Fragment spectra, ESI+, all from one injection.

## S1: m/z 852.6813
intense (>50%): 184.0732 / 850.6710
moderate (15-50%): 175.1330 [C9H19O3+] / 185.1214 / 209.0408 / 242.2816 / 393.2495 / 419.1725 / 575.5025 [C37H67O4+] / 672.3635 / 782.5647 / 794.5891 / 807.9827 / 848.6071 / 848.6543 / 849.5176 / 849.6589 / 851.0248 / 852.6802 [precursor]
faint (<15%): 234.1726 / 314.7976 / 369.1997 / 387.0261 / 518.3270 [C26H49NO7P+] / 555.3784 [C31H56O6P+] / 576.5041 / 590.5576 / 737.5945 / 739.5339 / 783.5609 / 788.3793 / 789.5798 / 790.6359 / 795.4838 / 795.6072 / 796.6295 [C47H89O7P+•]
-> ether phosphatidylcholine; PC O-42:4; C50H94NO7P; [M+H]+. RT = 1.7 min

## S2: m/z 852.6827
intense (>50%): 184.0733
faint (<15%): 85.9357 / 86.0986 / 95.0824 / 104.1046 / 114.0064 / 125.0012 / 155.1653 / 173.0927 / 185.0727 / 263.2424 / 479.3408 / 503.2827 / 575.4968 / 576.4998 [C36H66NO4+] / 577.5230 [C37H69O4+] / 578.5592 / 600.4974 [C38H66NO4+] / 601.8085 / 612.5555 / 614.4807 / 615.4568 / 650.4219 / 653.6299 / 701.5285 / 731.5170 / 756.6114 / 769.1519 / 789.4735 / 790.5677 / 792.5677 / 794.5523 / 794.6025 [C46H85NO7P+] / 796.5494 / 796.6228 [C46H87NO7P+] / 850.6636
-> ether phosphatidylcholine; PC O-42:4; C50H94NO7P; [M+H]+. RT = 2.0 min

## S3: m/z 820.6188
intense (>50%): 184.0718
moderate (15-50%): 185.0766 / 186.0746 / 195.0014 / 758.5136 / 763.5610 [C45H80O7P+] / 820.6151 [precursor]
faint (<15%): 140.0654 / 165.0008 / 176.9956 [C5H6O5P+] / 196.0036 / 305.9792 / 361.2786 [C26H35N+•] / 406.0333 / 409.2683 / 426.3701 / 439.9024 / 506.2838 / 513.8713 / 546.4244 [C30H61NO5P+] / 633.5737 / 640.5692 [C42H74NO3+] / 724.4744 / 730.7535 / 755.5453 / 755.5890 / 756.5378 / 759.5305 / 760.5825 / 764.5569 [C44H79NO7P+] / 777.5964 / 816.5681 / 816.6172 / 817.5625 / 817.9718 / 818.5915
-> Lipid: PC O-40:6 (C48H86NO7P, [M+H]+). RT = 2.5 min

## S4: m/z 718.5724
intense (>50%): 184.0729
moderate (15-50%): 339.2883 [C21H39O3+]
faint (<15%): 104.1087 / 125.1016 / 177.1121 / 184.8889 / 185.0847 [C12H11NO+•] / 186.0802 / 198.9845 / 206.0167 / 210.0825 / 215.1463 / 216.9286 / 240.2376 / 242.1919 [C17H24N+] / 254.0461 / 266.8488 / 270.8907 / 288.9277 / 294.2911 / 295.8859 / 299.0845 / 306.2818 / 323.8737 / 339.2089 / 339.9232 / 359.2450 / 378.2798 [C26H36NO+] / 385.1044 / 449.2284 / 460.4034 / 482.3617 [C24H53NO6P+] / 514.4620 / 540.4744 / 586.5596 [C39H72NO2+] / 623.4919
-> ether phosphatidylcholine; PC O-32:1; C40H80NO7P; [M+H]+. RT = 2.9 min

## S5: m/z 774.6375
intense (>50%): 184.0737
moderate (15-50%): 185.0764 / 459.2465 / 500.9992
faint (<15%): 62.9453 / 107.0832 / 111.1174 [C8H15+] / 133.0877 / 155.0990 / 162.9955 / 166.9401 / 177.1127 / 186.0754 / 195.0211 [C9H8O3P+] / 196.0990 / 206.8914 / 216.9227 / 221.1393 / 226.9543 / 261.1297 / 296.0031 / 314.2663 / 315.9849 / 339.2924 [C24H37N+•] / 359.2274 / 394.4383 [C27H56N+] / 456.9225 / 589.5456 / 599.4770 [C35H68O5P+] / 613.5470 / 641.5083 / 644.5211 / 685.4598 / 731.4845 / 770.6022 / 772.5221
-> [M+H]+ of PC O-36:1, C44H88NO7P (rule-based lipid annotation). RT = 3.7 min

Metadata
MS platform: maXis
Run details: method: C18 reversed-phase, positive ESI, maXis qTOF; run type: blank
Study: Cross Sectional CF Sputum Samples
MassIVE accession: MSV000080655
